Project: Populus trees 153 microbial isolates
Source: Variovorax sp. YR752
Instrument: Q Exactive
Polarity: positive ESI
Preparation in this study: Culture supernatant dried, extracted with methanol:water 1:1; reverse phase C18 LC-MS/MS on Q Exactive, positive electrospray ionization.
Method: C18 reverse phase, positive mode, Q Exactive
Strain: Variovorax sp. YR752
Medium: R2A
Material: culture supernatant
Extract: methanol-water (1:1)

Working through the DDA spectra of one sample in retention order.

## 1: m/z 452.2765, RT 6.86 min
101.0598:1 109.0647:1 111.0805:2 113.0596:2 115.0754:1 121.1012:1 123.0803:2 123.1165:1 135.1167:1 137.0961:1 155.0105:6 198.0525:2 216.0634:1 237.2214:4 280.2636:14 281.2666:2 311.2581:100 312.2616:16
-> lysophosphatidylethanolamine; LPE 16:1; C21H42NO7P; [M+H]+.

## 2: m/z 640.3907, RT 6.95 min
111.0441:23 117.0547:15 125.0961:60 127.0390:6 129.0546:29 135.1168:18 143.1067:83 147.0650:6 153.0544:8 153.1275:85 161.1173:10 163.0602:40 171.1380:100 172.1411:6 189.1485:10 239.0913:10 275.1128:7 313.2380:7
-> C30H58NO13+; most likely C30H54O13 as [M+NH4]+. No structure assigned. Likely class: Fatty Acyls. Estimated probability 0.98.
Structure candidates for C30H54O13 [M+NH4]+, most likely first: CCCCCCCC(CC(=O)OC(CCCCC)CC(=O)O)OC1OC(C)C(O)C(O)C1OC1OC(C)C(O)C(O)C1O 0.18; CCCCCCCC(CC(=O)O)OC(=O)CC(CCCCC)OC1OC(C)C(O)C(O)C1OC1OC(C)C(O)C(O)C1O 0.11; something else 0.71

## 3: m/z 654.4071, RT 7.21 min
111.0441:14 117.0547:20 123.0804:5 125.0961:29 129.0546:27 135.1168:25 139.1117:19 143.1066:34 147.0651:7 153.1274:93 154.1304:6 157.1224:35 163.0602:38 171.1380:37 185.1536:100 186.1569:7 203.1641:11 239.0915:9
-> C31H60NO13+; most likely C31H56O13 as [M+NH4]+. No structure assigned. Estimated probability 0.99.

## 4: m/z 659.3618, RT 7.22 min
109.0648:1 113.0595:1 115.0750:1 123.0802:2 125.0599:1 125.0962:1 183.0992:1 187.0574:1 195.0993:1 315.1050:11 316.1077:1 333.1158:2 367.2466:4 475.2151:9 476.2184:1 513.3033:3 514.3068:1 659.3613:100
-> C31H56NaO13+; most likely C31H56O13 as [M+Na]+. No structure assigned. Likely class: Fatty Acyls. Estimated probability 0.99.

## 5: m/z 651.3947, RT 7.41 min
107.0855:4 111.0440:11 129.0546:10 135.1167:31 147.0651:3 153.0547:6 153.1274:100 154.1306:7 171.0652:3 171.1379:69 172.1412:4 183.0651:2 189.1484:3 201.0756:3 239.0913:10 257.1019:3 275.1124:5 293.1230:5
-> Composition C32H59O13+; not identified further. Likely class: Fatty Acyls. Estimated probability 1.00.

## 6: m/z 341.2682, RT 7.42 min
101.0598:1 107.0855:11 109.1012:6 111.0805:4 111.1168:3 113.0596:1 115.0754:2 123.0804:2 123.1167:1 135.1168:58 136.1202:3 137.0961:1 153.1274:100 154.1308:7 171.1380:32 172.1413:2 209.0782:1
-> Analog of FA 13:1 ester of 3-hydroxydecanoic acid; mass difference -42.0470, -C3H6. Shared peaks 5, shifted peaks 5. So [M+H]+ of C20H36O4. Suggests C3H6 fewer (shorter chain). Treat the relationship as a lead only.

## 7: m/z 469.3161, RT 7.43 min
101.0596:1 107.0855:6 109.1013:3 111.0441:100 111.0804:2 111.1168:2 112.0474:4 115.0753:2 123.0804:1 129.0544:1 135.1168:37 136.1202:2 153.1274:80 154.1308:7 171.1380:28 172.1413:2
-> Composition C26H45O7+; not identified further. Estimated probability 0.96.

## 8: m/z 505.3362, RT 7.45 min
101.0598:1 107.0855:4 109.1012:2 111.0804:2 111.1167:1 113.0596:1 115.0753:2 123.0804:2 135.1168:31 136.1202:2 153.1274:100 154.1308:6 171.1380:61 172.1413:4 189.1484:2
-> Neutral formula C26H48O9 ([M+H]+); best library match Rha-C10-C10, SMILES CCCCCCCC(CC(=O)O)OC(=O)CC(CCCCCCC)OC1OC(C)C(O)C(O)C1O. No standard was run, so an isomer is possible. (Lipids and lipid-like molecules / Fatty Acyls)

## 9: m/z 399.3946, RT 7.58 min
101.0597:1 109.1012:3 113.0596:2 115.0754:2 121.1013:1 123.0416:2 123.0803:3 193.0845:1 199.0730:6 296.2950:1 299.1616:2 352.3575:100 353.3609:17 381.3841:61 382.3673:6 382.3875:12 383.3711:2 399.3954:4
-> C24H51N2O2+; most likely C24H50N2O2 as [M+H]+. No structure assigned. Likely class: Fatty Acyls. Estimated probability 0.99.

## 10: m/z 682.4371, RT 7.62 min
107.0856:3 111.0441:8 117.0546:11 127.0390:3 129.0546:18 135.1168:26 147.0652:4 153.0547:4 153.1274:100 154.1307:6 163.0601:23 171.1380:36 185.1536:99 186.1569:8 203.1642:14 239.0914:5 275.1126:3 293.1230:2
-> C33H64NO13+; most likely C33H60O13 as [M+NH4]+. No structure assigned. Estimated probability 1.00.

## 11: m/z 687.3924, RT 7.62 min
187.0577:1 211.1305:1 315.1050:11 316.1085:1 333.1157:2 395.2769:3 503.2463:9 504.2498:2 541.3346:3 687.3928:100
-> C33H60NaO13+; most likely C33H60O13 as [M+Na]+. No structure assigned. Likely class: Fatty Acyls. Estimated probability 1.00.
Structure candidates for C33H60O13 [M+Na]+, most likely first: CCCCCCCCC(CC(=O)O)OC(=O)CC(CCCCCCC)OC1OC(C)C(O)C(O)C1OC1OC(C)C(O)C(O)C1O (in silico) 0.14; CCCCCCCC(CC(=O)OC)OC(=O)CC(CCCCCCC)OC1OC(C)C(O)C(O)C1OC1OC(C)C(O)C(O)C1O (in silico) 0.05; something else 0.81

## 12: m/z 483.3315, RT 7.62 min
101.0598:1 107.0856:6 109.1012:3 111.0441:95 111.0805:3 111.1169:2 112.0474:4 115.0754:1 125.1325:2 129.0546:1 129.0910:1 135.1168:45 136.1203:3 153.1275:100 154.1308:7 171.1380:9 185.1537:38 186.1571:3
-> Composition C27H47O7+; not identified further. Likely class: Fatty Acyls. Estimated probability 0.98.

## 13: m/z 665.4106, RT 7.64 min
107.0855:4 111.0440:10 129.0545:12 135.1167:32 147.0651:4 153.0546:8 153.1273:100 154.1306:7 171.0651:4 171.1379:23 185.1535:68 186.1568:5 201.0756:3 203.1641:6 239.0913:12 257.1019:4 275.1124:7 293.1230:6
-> Composition C33H61O13+; not identified further. Estimated probability 1.00.

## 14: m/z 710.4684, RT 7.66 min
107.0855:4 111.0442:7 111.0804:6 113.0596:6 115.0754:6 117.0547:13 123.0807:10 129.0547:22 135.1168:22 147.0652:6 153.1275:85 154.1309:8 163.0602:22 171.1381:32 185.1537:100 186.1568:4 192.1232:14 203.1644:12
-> C35H68NO13+; most likely C35H64O13 as [M+NH4]+. No structure assigned. Estimated probability 0.96.

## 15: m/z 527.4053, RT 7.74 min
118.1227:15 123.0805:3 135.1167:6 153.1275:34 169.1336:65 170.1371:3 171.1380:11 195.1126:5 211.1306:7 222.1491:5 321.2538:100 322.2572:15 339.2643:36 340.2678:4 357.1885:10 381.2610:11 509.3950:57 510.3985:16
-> C29H55N2O6+; most likely C29H54N2O6 as [M+H]+. No structure assigned. Likely class: Carboxylic acids and derivatives. Estimated probability 0.84.

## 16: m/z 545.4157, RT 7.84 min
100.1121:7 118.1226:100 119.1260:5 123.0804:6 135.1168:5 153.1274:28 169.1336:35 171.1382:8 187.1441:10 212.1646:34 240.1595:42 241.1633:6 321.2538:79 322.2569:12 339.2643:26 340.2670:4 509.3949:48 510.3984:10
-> C29H57N2O7+; most likely C29H56N2O7 as [M+H]+. No structure assigned. Estimated probability 0.97.

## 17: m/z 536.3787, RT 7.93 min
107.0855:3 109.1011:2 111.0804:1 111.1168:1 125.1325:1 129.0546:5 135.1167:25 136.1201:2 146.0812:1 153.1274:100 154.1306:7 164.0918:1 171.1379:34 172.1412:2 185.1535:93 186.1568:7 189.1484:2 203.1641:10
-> C27H54NO9+; most likely C27H50O9 as [M+NH4]+. No structure assigned. Likely class: Fatty Acyls. Estimated probability 1.00.

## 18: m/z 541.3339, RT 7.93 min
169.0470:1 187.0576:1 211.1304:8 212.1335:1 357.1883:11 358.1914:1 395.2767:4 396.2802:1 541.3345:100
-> C27H50NaO9+; most likely C27H50O9 as [M+Na]+. No structure assigned. Likely class: Fatty Acyls. Estimated probability 0.99.
Structure candidates for C27H50O9 [M+Na]+, most likely first: CCCCCCCCC(CC(=O)O)OC(=O)CC(CCCCCCC)OC1OC(C)C(O)C(O)C1O (in silico) 0.14; CCCCCCCC(CC(=O)OC)OC(=O)CC(CCCCCCC)OC1OC(C)C(O)C(O)C1O (in silico) 0.05; something else 0.81

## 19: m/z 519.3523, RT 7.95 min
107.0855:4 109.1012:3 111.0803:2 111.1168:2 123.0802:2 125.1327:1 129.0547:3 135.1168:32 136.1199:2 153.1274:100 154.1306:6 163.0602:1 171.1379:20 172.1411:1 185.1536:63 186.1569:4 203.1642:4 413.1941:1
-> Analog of Rha-C10-C10 (CCCCCCCC(CC(=O)O)OC(=O)CC(CCCCCCC)OC1OC(C)C(O)C(O)C1O); mass difference +14.0157, +CH2. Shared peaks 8, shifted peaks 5. That gives C27H50O9 ([M+H]+). Most simply one more CH2 (methylated form or homolog), position undetermined. Treat the relationship as a lead only.

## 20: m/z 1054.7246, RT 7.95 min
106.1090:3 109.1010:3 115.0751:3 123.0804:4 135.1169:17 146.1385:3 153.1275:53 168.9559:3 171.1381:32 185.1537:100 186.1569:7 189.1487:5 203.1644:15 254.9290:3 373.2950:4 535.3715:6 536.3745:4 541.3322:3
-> C54H104NO18+; most likely C27H50O9 as [2M+NH4]+. No structure assigned. Likely class: Fatty Acyls. Another ion of the same compound would help confirm this. Estimated probability 0.93.

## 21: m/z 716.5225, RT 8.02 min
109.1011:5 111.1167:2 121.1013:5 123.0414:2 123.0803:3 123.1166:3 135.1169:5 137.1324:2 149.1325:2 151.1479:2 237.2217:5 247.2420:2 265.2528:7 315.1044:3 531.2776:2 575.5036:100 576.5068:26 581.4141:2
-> [M+H]+ of PE 34:2, C39H74NO8P (rule-based lipid annotation). Only the total of carbons and double bonds is known.

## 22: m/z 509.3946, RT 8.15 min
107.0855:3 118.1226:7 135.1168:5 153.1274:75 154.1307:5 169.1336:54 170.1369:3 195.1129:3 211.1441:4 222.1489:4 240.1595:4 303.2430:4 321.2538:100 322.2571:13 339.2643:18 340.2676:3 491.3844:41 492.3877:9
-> Composition C29H53N2O5+; not identified further. Estimated probability 0.96.

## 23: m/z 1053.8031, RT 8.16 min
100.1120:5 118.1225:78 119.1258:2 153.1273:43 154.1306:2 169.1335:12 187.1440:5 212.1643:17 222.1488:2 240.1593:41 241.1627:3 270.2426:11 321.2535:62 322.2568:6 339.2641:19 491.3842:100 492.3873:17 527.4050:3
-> Composition C58H109N4O12+; not identified further. Likely class: Carboxylic acids and derivatives. Estimated probability 0.91.

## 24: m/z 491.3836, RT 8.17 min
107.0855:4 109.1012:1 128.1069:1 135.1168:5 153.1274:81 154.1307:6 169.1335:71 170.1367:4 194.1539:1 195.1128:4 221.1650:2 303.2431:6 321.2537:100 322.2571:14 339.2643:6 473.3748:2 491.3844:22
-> Tentative composition C29H51N2O4+. Another ion of the same compound would help confirm this. Estimated probability 0.82. Co-elutes with 22, which gives this ion as a fragment: possibly formed in the source.

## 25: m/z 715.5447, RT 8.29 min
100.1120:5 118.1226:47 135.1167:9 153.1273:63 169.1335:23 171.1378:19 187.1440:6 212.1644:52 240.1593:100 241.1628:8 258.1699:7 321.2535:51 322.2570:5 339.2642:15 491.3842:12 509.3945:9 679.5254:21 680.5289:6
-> C39H75N2O9+; most likely C39H74N2O9 as [M+H]+. No structure assigned. Estimated probability 0.90.

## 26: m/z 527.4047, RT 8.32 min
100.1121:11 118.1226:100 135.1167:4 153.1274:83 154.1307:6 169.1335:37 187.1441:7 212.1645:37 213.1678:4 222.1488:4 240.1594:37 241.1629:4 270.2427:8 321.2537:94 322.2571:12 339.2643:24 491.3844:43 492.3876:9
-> C29H55N2O6+; most likely C29H54N2O6 as [M+H]+. No structure assigned. Likely class: Carboxylic acids and derivatives. Estimated probability 0.98.

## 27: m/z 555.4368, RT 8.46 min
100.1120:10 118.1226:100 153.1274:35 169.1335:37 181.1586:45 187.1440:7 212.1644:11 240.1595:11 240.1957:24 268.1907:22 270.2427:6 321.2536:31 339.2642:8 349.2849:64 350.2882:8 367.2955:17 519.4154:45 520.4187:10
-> C31H59N2O6+; most likely C31H58N2O6 as [M+H]+. No structure assigned. Likely class: Carboxylic acids and derivatives. Estimated probability 0.96.

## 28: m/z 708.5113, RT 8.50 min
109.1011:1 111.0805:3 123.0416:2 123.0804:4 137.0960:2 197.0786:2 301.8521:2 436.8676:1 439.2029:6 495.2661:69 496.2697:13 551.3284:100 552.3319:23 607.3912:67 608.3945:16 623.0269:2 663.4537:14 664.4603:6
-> No confident match or formula.

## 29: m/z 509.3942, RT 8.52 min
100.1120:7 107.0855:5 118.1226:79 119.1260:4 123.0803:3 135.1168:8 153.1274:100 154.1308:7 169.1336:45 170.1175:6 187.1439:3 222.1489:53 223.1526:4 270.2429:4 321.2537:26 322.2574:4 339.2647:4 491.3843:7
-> C29H53N2O5+; most likely C29H52N2O5 as [M+H]+. No structure assigned. Estimated probability 0.77.
